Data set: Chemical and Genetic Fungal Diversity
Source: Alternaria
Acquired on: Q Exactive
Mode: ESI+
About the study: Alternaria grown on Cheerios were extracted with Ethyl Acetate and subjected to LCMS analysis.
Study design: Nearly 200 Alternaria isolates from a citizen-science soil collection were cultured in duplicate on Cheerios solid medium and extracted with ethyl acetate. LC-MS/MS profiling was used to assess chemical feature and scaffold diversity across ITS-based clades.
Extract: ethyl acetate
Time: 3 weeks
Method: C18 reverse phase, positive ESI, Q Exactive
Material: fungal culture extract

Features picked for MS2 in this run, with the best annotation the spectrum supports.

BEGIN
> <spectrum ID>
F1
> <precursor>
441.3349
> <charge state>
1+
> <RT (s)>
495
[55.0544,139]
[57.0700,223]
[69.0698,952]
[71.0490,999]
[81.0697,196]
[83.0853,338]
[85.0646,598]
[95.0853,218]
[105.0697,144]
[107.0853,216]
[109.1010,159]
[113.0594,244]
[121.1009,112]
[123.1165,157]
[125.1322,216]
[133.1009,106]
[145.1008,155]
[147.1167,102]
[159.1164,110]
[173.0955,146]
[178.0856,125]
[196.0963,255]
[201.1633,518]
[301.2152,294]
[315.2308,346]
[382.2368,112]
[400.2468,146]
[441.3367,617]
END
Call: Ion formula C29H45O3+; adduct and structure open.
Fragment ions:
- m/z 441.3367 C29H45O3+ precursor
- m/z 315.2308 C21H31O2+
- m/z 301.2152 C20H29O2+
- m/z 201.1633 C15H21+
- m/z 173.0955 C12H13O+
- m/z 159.1164 C12H15+
- m/z 147.1167 C11H15+
- m/z 145.1008 C11H13+
- m/z 133.1009 C10H13+
- m/z 125.1322 C9H17+
- m/z 123.1165 C9H15+
- m/z 121.1009 C9H13+
- m/z 113.0594 C6H9O2+
- m/z 109.1010 C8H13+
- m/z 107.0853 C8H11+
- m/z 105.0697 C8H9+
- m/z 95.0853 C7H11+
- m/z 85.0646 C5H9O+
- m/z 83.0853 C6H11+
- m/z 81.0697 C6H9+
- m/z 71.0490 C4H7O+
- m/z 69.0698 C5H9+
- m/z 57.0700 C4H9+
- m/z 55.0544 C4H7+

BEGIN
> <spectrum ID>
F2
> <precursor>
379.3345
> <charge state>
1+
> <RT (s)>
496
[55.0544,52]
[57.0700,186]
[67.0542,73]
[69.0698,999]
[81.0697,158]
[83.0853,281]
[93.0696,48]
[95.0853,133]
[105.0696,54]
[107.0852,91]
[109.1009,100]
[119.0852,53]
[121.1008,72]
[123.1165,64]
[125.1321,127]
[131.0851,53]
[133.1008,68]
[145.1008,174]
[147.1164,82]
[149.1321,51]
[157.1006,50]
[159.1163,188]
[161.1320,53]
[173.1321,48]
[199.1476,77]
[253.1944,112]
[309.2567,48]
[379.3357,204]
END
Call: Ion formula C28H43+; adduct and structure open. Likely class: Steroids and steroid derivatives.
Fragment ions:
- m/z 379.3357 C28H43+ precursor
- m/z 309.2567 C23H33+
- m/z 253.1944 C19H25+
- m/z 199.1476 C15H19+
- m/z 173.1321 C13H17+
- m/z 161.1320 C12H17+
- m/z 159.1163 C12H15+
- m/z 157.1006 C12H13+
- m/z 149.1321 C11H17+
- m/z 147.1164 C11H15+
- m/z 145.1008 C11H13+
- m/z 133.1008 C10H13+
- m/z 131.0851 C10H11+
- m/z 125.1321 C9H17+
- m/z 123.1165 C9H15+
- m/z 121.1008 C9H13+
- m/z 119.0852 C9H11+
- m/z 109.1009 C8H13+
- m/z 107.0852 C8H11+
- m/z 105.0696 C8H9+
- m/z 95.0853 C7H11+
- m/z 93.0696 C7H9+
- m/z 83.0853 C6H11+
- m/z 81.0697 C6H9+
- m/z 69.0698 C5H9+
- m/z 67.0542 C5H7+
- m/z 57.0700 C4H9+
- m/z 55.0544 C4H7+
Ranked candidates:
- Ergosterol, CC(C)C(C)C=CC(C)C1CCC2C3=CC=C4CC(O)CCC4(C)C3CCC21C as [M+H-H2O]+, p=26%
- CC(C)C(C)C=CC(C)C1CCC2C3C(O)C=C4CC(O)CCC4(C)C3CCC12C as [M+H-2H2O]+, p=8%
- CC1=C(C=CC2=CCCC3(C)C2CCC3C(C)C=CC(C)C(C)C)CC(O)CC1 as [M+H-H2O]+, p=4%
- ergosta-7,22-diene-3beta,6beta-diol, CC(C)C(C)C=CC(C)C1CCC2C3=CC(O)C4CC(O)CCC4(C)C3CCC21C as [M+H-2H2O]+, p=3%
- other, p=59%

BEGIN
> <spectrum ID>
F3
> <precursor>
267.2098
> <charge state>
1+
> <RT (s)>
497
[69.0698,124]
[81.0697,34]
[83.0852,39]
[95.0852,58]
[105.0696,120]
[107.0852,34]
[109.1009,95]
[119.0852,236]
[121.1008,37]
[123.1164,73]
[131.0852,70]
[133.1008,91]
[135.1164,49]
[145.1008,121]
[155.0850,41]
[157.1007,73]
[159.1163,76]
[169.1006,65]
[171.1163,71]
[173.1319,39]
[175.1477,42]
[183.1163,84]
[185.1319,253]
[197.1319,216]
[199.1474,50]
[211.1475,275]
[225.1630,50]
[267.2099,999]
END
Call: Ion formula C20H27+; adduct and structure open.
Fragment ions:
- m/z 267.2099 C20H27+ precursor
- m/z 225.1630 C17H21+
- m/z 211.1475 C16H19+
- m/z 199.1474 C15H19+
- m/z 197.1319 C15H17+
- m/z 185.1319 C14H17+
- m/z 183.1163 C14H15+
- m/z 175.1477 C13H19+
- m/z 173.1319 C13H17+
- m/z 171.1163 C13H15+
- m/z 169.1006 C13H13+
- m/z 159.1163 C12H15+
- m/z 157.1007 C12H13+
- m/z 155.0850 C12H11+
- m/z 145.1008 C11H13+
- m/z 135.1164 C10H15+
- m/z 133.1008 C10H13+
- m/z 131.0852 C10H11+
- m/z 123.1164 C9H15+
- m/z 121.1008 C9H13+
- m/z 119.0852 C9H11+
- m/z 109.1009 C8H13+
- m/z 107.0852 C8H11+
- m/z 105.0696 C8H9+
- m/z 95.0852 C7H11+
- m/z 83.0852 C6H11+
- m/z 81.0697 C6H9+
- m/z 69.0698 C5H9+

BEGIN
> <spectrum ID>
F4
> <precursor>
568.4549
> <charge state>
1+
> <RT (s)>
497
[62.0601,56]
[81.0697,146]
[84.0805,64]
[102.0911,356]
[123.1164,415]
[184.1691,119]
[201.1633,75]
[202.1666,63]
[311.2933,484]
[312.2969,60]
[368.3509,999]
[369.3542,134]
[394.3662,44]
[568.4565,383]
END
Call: Ion C33H62NO6+, likely [M+H]+ of C33H61NO6; structure open. Likely class: Fatty Acyls.
Fragment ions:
- m/z 568.4565 C33H62NO6+ precursor
- m/z 394.3662 C25H48NO2+
- m/z 368.3509 C23H46NO2+
- m/z 311.2933 C20H39O2+
- m/z 201.1633 C15H21+
- m/z 184.1691 C11H22NO+
- m/z 123.1164 C9H15+
- m/z 102.0911 C5H12NO+
- m/z 84.0805 C5H10N+
- m/z 81.0697 C6H9+
- m/z 62.0601 C2H8NO+
Ranked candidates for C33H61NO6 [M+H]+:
- CCCCCCCCCCCCCCCCCC(=O)OCCN1C(C)(C)CC(OC(=O)CCC(=O)O)CC1(C)C (in silico), p=22%
- other, p=78%

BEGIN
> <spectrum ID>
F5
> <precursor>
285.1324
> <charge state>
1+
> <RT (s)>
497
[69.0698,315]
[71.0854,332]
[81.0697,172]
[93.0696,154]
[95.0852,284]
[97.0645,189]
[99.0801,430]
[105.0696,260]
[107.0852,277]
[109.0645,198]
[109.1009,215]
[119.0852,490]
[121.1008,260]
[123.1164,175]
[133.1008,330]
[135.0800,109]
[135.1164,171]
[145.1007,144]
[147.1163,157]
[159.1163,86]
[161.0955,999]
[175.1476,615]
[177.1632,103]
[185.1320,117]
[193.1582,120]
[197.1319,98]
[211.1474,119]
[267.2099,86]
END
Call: Ion formula C14H21O6+; adduct and structure open.
Fragment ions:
- m/z 161.0955 C11H13O+
- m/z 159.1163 C12H15+
- m/z 147.1163 C11H15+
- m/z 145.1007 C11H13+
- m/z 135.1164 C10H15+
- m/z 135.0800 C9H11O+
- m/z 133.1008 C10H13+
- m/z 123.1164 C9H15+
- m/z 121.1008 C9H13+
- m/z 119.0852 C9H11+
- m/z 109.1009 C8H13+
- m/z 109.0645 C7H9O+
- m/z 107.0852 C8H11+
- m/z 105.0696 C8H9+
- m/z 99.0801 C6H11O+
- m/z 97.0645 C6H9O+
- m/z 95.0852 C7H11+
- m/z 93.0696 C7H9+
- m/z 81.0697 C6H9+
- m/z 71.0854 C5H11+
- m/z 69.0698 C5H9+
